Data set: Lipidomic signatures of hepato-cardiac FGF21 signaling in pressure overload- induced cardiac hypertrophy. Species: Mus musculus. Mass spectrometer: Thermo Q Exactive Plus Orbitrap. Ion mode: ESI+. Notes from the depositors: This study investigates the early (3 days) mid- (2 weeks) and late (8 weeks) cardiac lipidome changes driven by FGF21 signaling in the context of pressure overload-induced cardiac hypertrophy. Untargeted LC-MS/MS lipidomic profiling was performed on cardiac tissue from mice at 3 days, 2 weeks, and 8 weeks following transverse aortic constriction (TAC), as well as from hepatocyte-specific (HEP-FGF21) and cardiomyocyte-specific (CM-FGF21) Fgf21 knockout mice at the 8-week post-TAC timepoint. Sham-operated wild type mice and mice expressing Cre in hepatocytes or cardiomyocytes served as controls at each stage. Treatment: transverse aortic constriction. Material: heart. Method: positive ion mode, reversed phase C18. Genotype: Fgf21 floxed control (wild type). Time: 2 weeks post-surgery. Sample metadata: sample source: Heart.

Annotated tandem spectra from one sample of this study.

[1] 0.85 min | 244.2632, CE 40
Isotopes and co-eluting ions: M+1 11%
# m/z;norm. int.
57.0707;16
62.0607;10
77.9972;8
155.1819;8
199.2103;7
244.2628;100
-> Ion formula C15H34NO+; adduct and structure open. Estimated probability 0.92.
Structure candidates for C15H33NO [M+H]+, most likely first: laurixamine, CCCCCCCCCCCCOCCCN (26%) | 2-(11-methyldodecoxy)ethanamine, CC(C)CCCCCCCCCCOCCN (6%) | 2-tridecoxyethanamine, CCCCCCCCCCCCCOCCN (4%) | none of these (64%)
Peak assignments: 57.0707 C4H9+ | 62.0607 C2H8NO+ | 244.2628 C15H34NO+ (precursor)

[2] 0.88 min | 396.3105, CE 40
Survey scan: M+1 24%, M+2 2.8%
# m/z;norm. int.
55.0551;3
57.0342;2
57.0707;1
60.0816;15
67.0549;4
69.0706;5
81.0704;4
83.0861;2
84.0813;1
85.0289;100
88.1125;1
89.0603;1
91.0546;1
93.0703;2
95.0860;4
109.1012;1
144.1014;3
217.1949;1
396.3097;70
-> Ion formula C23H42NO4+; adduct and structure open. Likely class: Fatty Acyls. Estimated probability 1.00.
Peak assignments: 60.0816 C3H10N+ | 69.0706 C5H9+ | 81.0704 C6H9+ | 85.0289 C4H5O2+ | 396.3097 C23H42NO4+ (precursor)

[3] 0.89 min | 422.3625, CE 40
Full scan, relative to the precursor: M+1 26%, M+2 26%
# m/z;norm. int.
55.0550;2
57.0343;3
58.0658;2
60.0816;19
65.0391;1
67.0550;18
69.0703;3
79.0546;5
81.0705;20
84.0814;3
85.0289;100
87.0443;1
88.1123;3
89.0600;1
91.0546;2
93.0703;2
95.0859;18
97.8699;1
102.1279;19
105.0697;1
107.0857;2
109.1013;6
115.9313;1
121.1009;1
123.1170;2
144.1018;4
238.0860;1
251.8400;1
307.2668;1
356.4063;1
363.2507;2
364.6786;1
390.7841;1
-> Ion formula C26H48NO3+; adduct and structure open. Likely class: Fatty Acyls. Estimated probability 1.00.
Structure candidates for C26H48NO3 [M]+, most likely first: CCC=CCC=CCC=CCCCCCCCCCOC(CC(=O)O)C[N+](C)(C)C (in silico) (14%) | none of these (86%)
Peak assignments: 60.0816 C3H10N+ | 67.0550 C5H7+ | 79.0546 C6H7+ | 81.0705 C6H9+ | 85.0289 C4H5O2+ | 95.0859 C7H11+ | 102.1279 C6H16N+ | 109.1013 C8H13+ | 144.1018 C7H14NO2+

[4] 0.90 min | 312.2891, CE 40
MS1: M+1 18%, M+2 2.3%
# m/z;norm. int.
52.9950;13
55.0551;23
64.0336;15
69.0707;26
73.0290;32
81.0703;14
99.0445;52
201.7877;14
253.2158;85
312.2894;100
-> C19H38NO2+; most likely C19H38NO2 as [M]+. No structure assigned. Likely class: Organonitrogen compounds. Estimated probability 0.87.
Peak assignments: 55.0551 C4H7+ | 69.0707 C5H9+ | 73.0290 C3H5O2+ | 81.0703 C6H9+ | 99.0445 C5H7O2+ | 253.2158 C16H29O2+ | 312.2894 C19H38NO2+ (precursor)

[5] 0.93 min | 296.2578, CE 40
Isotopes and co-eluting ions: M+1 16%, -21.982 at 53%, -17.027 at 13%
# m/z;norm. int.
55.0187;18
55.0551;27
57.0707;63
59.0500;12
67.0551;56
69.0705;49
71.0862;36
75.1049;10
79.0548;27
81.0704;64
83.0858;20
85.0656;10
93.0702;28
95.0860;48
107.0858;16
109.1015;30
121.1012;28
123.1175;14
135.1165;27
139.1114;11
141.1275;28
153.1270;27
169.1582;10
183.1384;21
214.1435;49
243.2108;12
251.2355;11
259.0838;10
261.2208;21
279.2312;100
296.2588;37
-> Ion formula C18H34NO2+; adduct and structure open. Estimated probability 1.00.
Peak assignments: 55.0187 C3H3O+ | 55.0551 C4H7+ | 57.0707 C4H9+ | 59.0500 C3H7O+ | 67.0551 C5H7+ | 69.0705 C5H9+ | 71.0862 C5H11+ | 79.0548 C6H7+ | 81.0704 C6H9+ | 83.0858 C6H11+ | 85.0656 C5H9O+ | 93.0702 C7H9+ | 95.0860 C7H11+ | 107.0858 C8H11+ | 109.1015 C8H13+ | 121.1012 C9H13+ | 123.1175 C9H15+ | 135.1165 C10H15+ | 139.1114 C9H15O+ | 141.1275 C9H17O+ | 153.1270 C10H17O+ | 183.1384 C11H19O2+ | 243.2108 C18H27+ | 261.2208 C18H29O+ | 279.2312 C18H31O2+ | 296.2588 C18H34NO2+ (precursor)

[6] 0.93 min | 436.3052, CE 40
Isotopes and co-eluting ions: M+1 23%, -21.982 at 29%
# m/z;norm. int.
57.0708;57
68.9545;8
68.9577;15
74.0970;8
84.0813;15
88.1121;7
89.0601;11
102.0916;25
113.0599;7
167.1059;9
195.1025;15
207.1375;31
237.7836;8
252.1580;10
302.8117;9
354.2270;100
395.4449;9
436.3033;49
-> The ion is best explained as C25H42NO5+.
Peak assignments: 57.0708 C4H9+ | 74.0970 C4H12N+ | 84.0813 C5H10N+ | 88.1121 C5H14N+ | 102.0916 C5H12NO+ | 113.0599 C6H9O2+ | 195.1025 C11H15O3+ | 207.1375 C13H19O2+ | 354.2270 C19H32NO5+ | 436.3033 C25H42NO5+ (precursor)

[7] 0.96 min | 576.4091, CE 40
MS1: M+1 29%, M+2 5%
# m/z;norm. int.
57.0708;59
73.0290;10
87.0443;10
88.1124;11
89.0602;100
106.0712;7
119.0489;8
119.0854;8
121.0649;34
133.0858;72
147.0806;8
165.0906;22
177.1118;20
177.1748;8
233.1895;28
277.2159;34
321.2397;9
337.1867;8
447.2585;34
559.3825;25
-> Ion formula C30H58NO9+; adduct and structure open. Estimated probability 1.00.
Peak assignments: 57.0708 C4H9+ | 73.0290 C3H5O2+ | 87.0443 C4H7O2+ | 89.0602 C4H9O2+ | 119.0489 C8H7O+ | 119.0854 C9H11+ | 121.0649 C8H9O+ | 133.0858 C6H13O3+ | 147.0806 C10H11O+ | 165.0906 C10H13O2+ | 177.1118 C8H17O4+ | 233.1895 C16H25O+ | 277.2159 C18H29O2+ | 337.1867 C15H29O8+ | 447.2585 C22H39O9+

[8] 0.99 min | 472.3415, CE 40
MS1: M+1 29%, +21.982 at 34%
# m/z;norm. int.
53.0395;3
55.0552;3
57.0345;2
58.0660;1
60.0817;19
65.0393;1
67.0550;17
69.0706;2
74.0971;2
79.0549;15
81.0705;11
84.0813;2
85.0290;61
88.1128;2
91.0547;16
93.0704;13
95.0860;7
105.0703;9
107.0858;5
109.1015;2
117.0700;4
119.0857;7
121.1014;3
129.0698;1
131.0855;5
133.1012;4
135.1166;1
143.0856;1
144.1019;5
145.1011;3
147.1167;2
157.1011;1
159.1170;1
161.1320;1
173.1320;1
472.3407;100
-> Ion formula C29H46NO4+; adduct and structure open. Likely class: Fatty Acyls. Estimated probability 1.00.
Peak assignments: 53.0395 C4H5+ | 55.0552 C4H7+ | 57.0345 C3H5O+ | 60.0817 C3H10N+ | 67.0550 C5H7+ | 79.0549 C6H7+ | 81.0705 C6H9+ | 85.0290 C4H5O2+ | 91.0547 C7H7+ | 93.0704 C7H9+ | 95.0860 C7H11+ | 105.0703 C8H9+ | 107.0858 C8H11+ | 117.0700 C9H9+ | 119.0857 C9H11+ | 121.1014 C9H13+ | 131.0855 C10H11+ | 133.1012 C10H13+ | 144.1019 C7H14NO2+ | 145.1011 C11H13+ | 472.3407 C29H46NO4+ (precursor)

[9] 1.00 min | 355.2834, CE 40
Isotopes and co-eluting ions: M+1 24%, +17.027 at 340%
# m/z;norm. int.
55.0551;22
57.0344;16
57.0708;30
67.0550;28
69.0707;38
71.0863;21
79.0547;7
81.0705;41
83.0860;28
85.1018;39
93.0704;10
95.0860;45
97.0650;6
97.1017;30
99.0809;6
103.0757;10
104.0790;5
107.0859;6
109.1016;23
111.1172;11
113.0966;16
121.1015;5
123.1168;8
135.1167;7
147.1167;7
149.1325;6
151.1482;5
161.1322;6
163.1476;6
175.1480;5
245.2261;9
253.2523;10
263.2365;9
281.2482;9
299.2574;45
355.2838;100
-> Ion formula C21H39O4+; adduct and structure open. Estimated probability 1.00.
Peak assignments: 55.0551 C4H7+ | 57.0344 C3H5O+ | 57.0708 C4H9+ | 67.0550 C5H7+ | 69.0707 C5H9+ | 71.0863 C5H11+ | 79.0547 C6H7+ | 81.0705 C6H9+ | 83.0860 C6H11+ | 85.1018 C6H13+ | 93.0704 C7H9+ | 95.0860 C7H11+ | 97.0650 C6H9O+ | 97.1017 C7H13+ | 99.0809 C6H11O+ | 103.0757 C5H11O2+ | 107.0859 C8H11+ | 109.1016 C8H13+ | 111.1172 C8H15+ | 113.0966 C7H13O+ | 121.1015 C9H13+ | 123.1168 C9H15+ | 135.1167 C10H15+ | 147.1167 C11H15+ | 149.1325 C11H17+ | 151.1482 C11H19+ | 161.1322 C12H17+ | 175.1480 C13H19+ | 245.2261 C18H29+ | 253.2523 C17H33O+ | 263.2365 C18H31O+ | 281.2482 C18H33O2+ | 299.2574 C18H35O3+ | 355.2838 C21H39O4+ (precursor)

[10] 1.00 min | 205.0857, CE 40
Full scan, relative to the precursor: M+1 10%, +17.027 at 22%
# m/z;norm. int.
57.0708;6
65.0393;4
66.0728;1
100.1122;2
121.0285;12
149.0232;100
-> Ion formula C12H13O3+; adduct and structure open. Likely class: Benzene and substituted derivatives. Estimated probability 1.00.
Peak assignments: 57.0708 C4H9+ | 121.0285 C7H5O2+ | 149.0232 C8H5O3+

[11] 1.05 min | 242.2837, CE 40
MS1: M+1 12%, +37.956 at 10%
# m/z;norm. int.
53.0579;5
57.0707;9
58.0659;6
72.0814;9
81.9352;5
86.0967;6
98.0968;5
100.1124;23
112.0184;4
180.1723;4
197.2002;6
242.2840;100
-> Ion formula C16H36N+; adduct and structure open. Likely class: Organonitrogen compounds. Estimated probability 0.99.
Peak assignments: 57.0707 C4H9+ | 58.0659 C3H8N+ | 72.0814 C4H10N+ | 86.0967 C5H12N+ | 100.1124 C6H14N+ | 242.2840 C16H36N+ (precursor)

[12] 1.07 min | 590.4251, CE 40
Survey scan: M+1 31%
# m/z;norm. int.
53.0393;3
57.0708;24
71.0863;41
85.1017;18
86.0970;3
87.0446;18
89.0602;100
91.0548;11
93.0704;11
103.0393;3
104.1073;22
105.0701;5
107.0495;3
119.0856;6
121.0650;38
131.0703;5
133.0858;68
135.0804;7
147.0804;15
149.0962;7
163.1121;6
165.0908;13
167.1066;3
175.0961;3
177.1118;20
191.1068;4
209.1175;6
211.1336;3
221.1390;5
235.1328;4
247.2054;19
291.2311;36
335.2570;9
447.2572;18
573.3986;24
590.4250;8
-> Ion formula C31H60NO9+; adduct and structure open. Likely class: Phenol ethers. Estimated probability 1.00.
Peak assignments: 57.0708 C4H9+ | 71.0863 C5H11+ | 85.1017 C6H13+ | 87.0446 C4H7O2+ | 91.0548 C7H7+ | 93.0704 C7H9+ | 105.0701 C8H9+ | 119.0856 C9H11+ | 121.0650 C8H9O+ | 131.0703 C6H11O3+ | 135.0804 C9H11O+ | 147.0804 C10H11O+ | 149.0962 C10H13O+ | 163.1121 C11H15O+ | 165.0908 C10H13O2+ | 209.1175 C12H17O3+ | 235.1328 C14H19O3+ | 247.2054 C17H27O+ | 291.2311 C19H31O2+ | 573.3986 C31H57O9+ | 590.4250 C31H60NO9+ (precursor)

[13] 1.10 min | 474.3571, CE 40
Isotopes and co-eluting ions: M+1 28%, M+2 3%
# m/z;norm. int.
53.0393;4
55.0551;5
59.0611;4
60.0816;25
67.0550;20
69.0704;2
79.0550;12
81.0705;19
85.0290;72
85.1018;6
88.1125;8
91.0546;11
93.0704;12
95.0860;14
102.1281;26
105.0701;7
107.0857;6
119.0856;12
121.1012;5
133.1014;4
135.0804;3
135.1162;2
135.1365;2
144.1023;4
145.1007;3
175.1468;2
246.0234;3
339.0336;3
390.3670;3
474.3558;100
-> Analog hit: CAR 20:4 | [M+H]+ | delta +26.0157 | +C2H2. Formula C29H47NO4, [M+H]+. The link is tentative.
Peak assignments: 55.0551 C4H7+ | 60.0816 C3H10N+ | 67.0550 C5H7+ | 69.0704 C5H9+ | 79.0550 C6H7+ | 81.0705 C6H9+ | 85.0290 C4H5O2+ | 91.0546 C7H7+ | 93.0704 C7H9+ | 95.0860 C7H11+ | 105.0701 C8H9+ | 107.0857 C8H11+ | 119.0856 C9H11+ | 121.1012 C9H13+ | 133.1014 C10H13+ | 135.0804 C9H11O+ | 144.1023 C7H14NO2+ | 145.1007 C11H13+ | 474.3558 C29H48NO4+ (precursor)

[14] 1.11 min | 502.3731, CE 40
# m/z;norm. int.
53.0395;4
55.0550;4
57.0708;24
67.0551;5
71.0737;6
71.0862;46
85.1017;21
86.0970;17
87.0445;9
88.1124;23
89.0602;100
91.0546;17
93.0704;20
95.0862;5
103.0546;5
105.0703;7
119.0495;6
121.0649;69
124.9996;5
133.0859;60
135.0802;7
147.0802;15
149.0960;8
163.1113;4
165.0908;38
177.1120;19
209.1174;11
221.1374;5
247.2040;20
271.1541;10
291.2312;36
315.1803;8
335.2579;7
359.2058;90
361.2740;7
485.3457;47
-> Ion formula C27H52NO7+; adduct and structure open. Likely class: Benzene and substituted derivatives. Estimated probability 1.00.
Peak assignments: 53.0395 C4H5+ | 55.0550 C4H7+ | 57.0708 C4H9+ | 67.0551 C5H7+ | 71.0862 C5H11+ | 85.1017 C6H13+ | 87.0445 C4H7O2+ | 91.0546 C7H7+ | 93.0704 C7H9+ | 95.0862 C7H11+ | 103.0546 C8H7+ | 105.0703 C8H9+ | 119.0495 C8H7O+ | 121.0649 C8H9O+ | 135.0802 C9H11O+ | 147.0802 C10H11O+ | 149.0960 C10H13O+ | 163.1113 C11H15O+ | 165.0908 C10H13O2+ | 209.1174 C12H17O3+ | 271.1541 C14H23O5+ | 315.1803 C16H27O6+ | 359.2058 C18H31O7+

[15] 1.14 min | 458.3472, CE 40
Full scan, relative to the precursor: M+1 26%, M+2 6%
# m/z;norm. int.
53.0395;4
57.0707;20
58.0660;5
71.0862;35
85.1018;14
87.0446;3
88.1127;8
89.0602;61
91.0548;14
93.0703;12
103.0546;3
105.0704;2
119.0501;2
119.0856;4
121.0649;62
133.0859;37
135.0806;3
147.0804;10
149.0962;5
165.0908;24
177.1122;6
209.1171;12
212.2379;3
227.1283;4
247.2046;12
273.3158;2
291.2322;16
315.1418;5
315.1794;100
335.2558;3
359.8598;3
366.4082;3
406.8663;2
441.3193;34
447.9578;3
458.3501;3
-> Ion formula C25H48NO6+; adduct and structure open. Likely class: Benzene and substituted derivatives. Estimated probability 1.00.
Peak assignments: 57.0707 C4H9+ | 71.0862 C5H11+ | 85.1018 C6H13+ | 91.0548 C7H7+ | 93.0703 C7H9+ | 121.0649 C8H9O+ | 147.0804 C10H11O+ | 149.0962 C10H13O+ | 165.0908 C10H13O2+ | 209.1171 C12H17O3+ | 227.1283 C12H19O4+ | 315.1794 C16H27O6+ | 458.3501 C25H48NO6+ (precursor)

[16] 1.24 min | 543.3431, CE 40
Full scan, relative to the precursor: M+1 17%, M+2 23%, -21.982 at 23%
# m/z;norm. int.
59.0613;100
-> Ion formula C31H47N2O6+; adduct and structure open. Another ion of the same compound would help confirm this. Estimated probability 0.94.
Peak assignments: 59.0613 C2H7N2+

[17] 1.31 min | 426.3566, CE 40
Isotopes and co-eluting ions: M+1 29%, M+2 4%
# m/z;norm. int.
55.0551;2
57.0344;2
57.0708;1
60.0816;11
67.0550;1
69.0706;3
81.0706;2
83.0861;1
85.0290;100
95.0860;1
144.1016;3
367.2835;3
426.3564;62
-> Ion formula C25H48NO4+; adduct and structure open. Likely class: Fatty Acyls. Estimated probability 1.00.
Peak assignments: 60.0816 C3H10N+ | 85.0290 C4H5O2+ | 426.3564 C25H48NO4+ (precursor)

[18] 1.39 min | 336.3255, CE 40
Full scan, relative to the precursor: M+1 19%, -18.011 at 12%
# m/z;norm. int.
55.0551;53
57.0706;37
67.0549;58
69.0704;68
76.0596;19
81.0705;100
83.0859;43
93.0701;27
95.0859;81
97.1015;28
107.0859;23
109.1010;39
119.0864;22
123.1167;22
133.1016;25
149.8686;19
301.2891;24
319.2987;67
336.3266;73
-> Ion formula C22H42NO+; adduct and structure open. Estimated probability 0.99.
Peak assignments: 55.0551 C4H7+ | 57.0706 C4H9+ | 67.0549 C5H7+ | 69.0704 C5H9+ | 81.0705 C6H9+ | 83.0859 C6H11+ | 93.0701 C7H9+ | 95.0859 C7H11+ | 97.1015 C7H13+ | 107.0859 C8H11+ | 109.1010 C8H13+ | 119.0864 C9H11+ | 123.1167 C9H15+ | 133.1016 C10H13+ | 301.2891 C22H37+ | 319.2987 C22H39O+ | 336.3266 C22H42NO+ (precursor)
